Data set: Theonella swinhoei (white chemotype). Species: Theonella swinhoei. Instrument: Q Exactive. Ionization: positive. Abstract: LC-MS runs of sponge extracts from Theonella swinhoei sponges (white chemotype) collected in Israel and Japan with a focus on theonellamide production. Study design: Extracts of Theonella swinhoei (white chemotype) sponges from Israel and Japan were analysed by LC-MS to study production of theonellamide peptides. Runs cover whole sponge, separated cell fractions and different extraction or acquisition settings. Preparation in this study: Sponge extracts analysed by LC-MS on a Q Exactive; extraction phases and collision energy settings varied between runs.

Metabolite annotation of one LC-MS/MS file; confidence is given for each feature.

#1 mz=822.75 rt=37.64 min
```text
175.133 [8] <C9H19O3+>;
211.206 [8];
219.211 [14];
237.221 [9];
239.237 [24];
256.263 [11];
265.252 [7];
285.009 [7];
285.242 [8];
299.061 [49];
299.257 [5];
300.062 [15];
301.059 [8];
307.263 [9];
311.257 [7];
313.273 [38];
314.277 [10];
323.258 [5];
355.069 [7];
521.455 [8];
523.472 [30] <C33H63O4+>;
524.476 [10];
535.470 [7];
537.489 [18] <C34H65O4+>;
547.474 [6];
549.488 [70] <C35H65O4+>;
550.491 [32];
551.503 [100];
552.507 [18];
563.503 [12];
564.507 [6];
565.518 [15];
577.519 [17] <C37H69O4+>;
578.522 [8];
579.532 [8];
806.634 [9]
```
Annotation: triacylglycerol; TG 48:1; C51H96O6; [M+NH4]+.

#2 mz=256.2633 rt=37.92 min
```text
55.055 [1] <C4H7+>;
57.071 [7] <C4H9+>;
67.055 [1] <C5H7+>;
69.071 [3] <C5H9+>;
71.050 [1] <C4H7O+>;
71.086 [4] <C5H11+>;
74.061 [2] <C3H8NO+>;
81.070 [1] <C6H9+>;
83.086 [2] <C6H11+>;
85.102 [2] <C6H13+>;
86.061 [1] <C4H8NO+>;
88.076 [11] <C4H10NO+>;
89.060 [3];
93.070 [1];
95.086 [2] <C7H11+>;
97.065 [1] <C6H9O+>;
97.102 [2] <C7H13+>;
98.985 [1];
100.076 [1] <C5H10NO+>;
102.092 [7] <C5H12NO+>;
109.102 [1];
111.117 [1];
116.107 [3] <C6H14NO+>;
123.117 [1];
130.123 [1] <C7H16NO+>;
133.086 [1];
135.117 [1];
144.138 [1];
254.248 [1];
256.263 [100] <C16H34NO+ precursor>
```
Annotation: Neutral formula C16H33NO ([M+H]+); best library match Palmitamide, SMILES CCCCCCCCCCCCCCCC(N)=O. Lipid shorthand: FA 16:0 amide. Chain isomers are possible. Compound class: Lipids and lipid-like molecules / Fatty Acyls.

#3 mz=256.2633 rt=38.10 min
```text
55.055 [1] <C4H7+>;
57.071 [9] <C4H9+>;
67.055 [1];
69.071 [4] <C5H9+>;
71.050 [1] <C4H7O+>;
71.086 [6] <C5H11+>;
74.061 [4] <C3H8NO+>;
81.070 [3] <C6H9+>;
83.086 [4] <C6H11+>;
85.065 [1];
85.102 [3] <C6H13+>;
86.060 [1] <C4H8NO+>;
88.076 [15] <C4H10NO+>;
89.060 [2];
89.079 [1];
93.071 [1];
95.086 [3] <C7H11+>;
97.065 [1];
97.102 [2] <C7H13+>;
98.985 [1];
100.076 [1] <C5H10NO+>;
102.092 [9] <C5H12NO+>;
103.076 [1];
103.095 [1];
107.086 [1];
109.101 [2] <C8H13+>;
111.081 [1];
111.117 [1];
116.107 [3] <C6H14NO+>;
121.102 [1] <C9H13+>;
123.117 [1];
130.123 [1] <C7H16NO+>;
135.117 [1];
144.138 [1] <C8H18NO+>;
254.248 [1];
256.263 [100] <C16H34NO+ precursor>
```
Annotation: [M+H]+ of Palmitamide (C16H33NO); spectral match. C(CCCCCCC)CCCCCCCC(N)=O Chain, branch and double-bond positions are not determined. Compound class: Lipids and lipid-like molecules > Fatty Acyls.

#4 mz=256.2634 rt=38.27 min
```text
55.055 [2] <C4H7+>;
57.071 [11] <C4H9+>;
67.055 [1];
69.071 [5] <C5H9+>;
71.050 [1] <C4H7O+>;
71.086 [7] <C5H11+>;
74.061 [4] <C3H8NO+>;
81.070 [3] <C6H9+>;
83.086 [4] <C6H11+>;
85.102 [3] <C6H13+>;
86.060 [1] <C4H8NO+>;
88.076 [15] <C4H10NO+>;
89.060 [5];
93.071 [1];
95.086 [4] <C7H11+>;
97.065 [1];
97.102 [3] <C7H13+>;
98.985 [1];
100.076 [1] <C5H10NO+>;
102.092 [9] <C5H12NO+>;
107.086 [1];
109.102 [2] <C8H13+>;
111.117 [1];
115.076 [1];
116.107 [3] <C6H14NO+>;
121.102 [1] <C9H13+>;
123.117 [1];
130.123 [1] <C7H16NO+>;
133.086 [1];
135.117 [1];
144.138 [1] <C8H18NO+>;
149.133 [1];
155.975 [1];
190.001 [1];
254.247 [1];
256.263 [100] <C16H34NO+ precursor>
```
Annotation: Formula C16H33NO, ion [M+H]+. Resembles Palmitamide (CCCCCCCCCCCCCCCC(N)=O) but not peak for peak; possibly an isomer. In shorthand, FA 16:0 amide. Branching and double-bond position are not determined by this spectrum. (Lipids and lipid-like molecules / Fatty Acyls)

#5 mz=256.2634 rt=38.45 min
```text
55.055 [1] <C4H7+>;
57.071 [9] <C4H9+>;
67.055 [1];
69.071 [4] <C5H9+>;
71.050 [1] <C4H7O+>;
71.086 [6] <C5H11+>;
74.061 [4] <C3H8NO+>;
81.071 [2] <C6H9+>;
83.086 [3] <C6H11+>;
85.065 [1];
85.102 [3] <C6H13+>;
86.061 [1] <C4H8NO+>;
88.076 [16] <C4H10NO+>;
89.060 [4];
93.071 [1];
95.086 [3] <C7H11+>;
97.065 [1];
97.102 [2] <C7H13+>;
98.985 [1];
100.076 [1] <C5H10NO+>;
102.092 [10] <C5H12NO+>;
107.086 [1];
109.101 [1] <C8H13+>;
115.076 [1];
116.107 [3] <C6H14NO+>;
121.101 [1] <C9H13+>;
123.117 [1];
130.123 [1] <C7H16NO+>;
133.086 [1];
135.117 [1];
144.139 [1] <C8H18NO+>;
149.133 [1];
155.974 [1];
172.170 [1] <C10H22NO+ loss of C6H12>;
254.248 [1];
256.263 [100] <C16H34NO+ precursor>
```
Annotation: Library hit: Palmitamide; C16H33NO; [M+H]+; CCCCCCCCCCCCCCCC(N)=O. Chain isomers are possible. Class: Lipids and lipid-like molecules / Fatty Acyls.
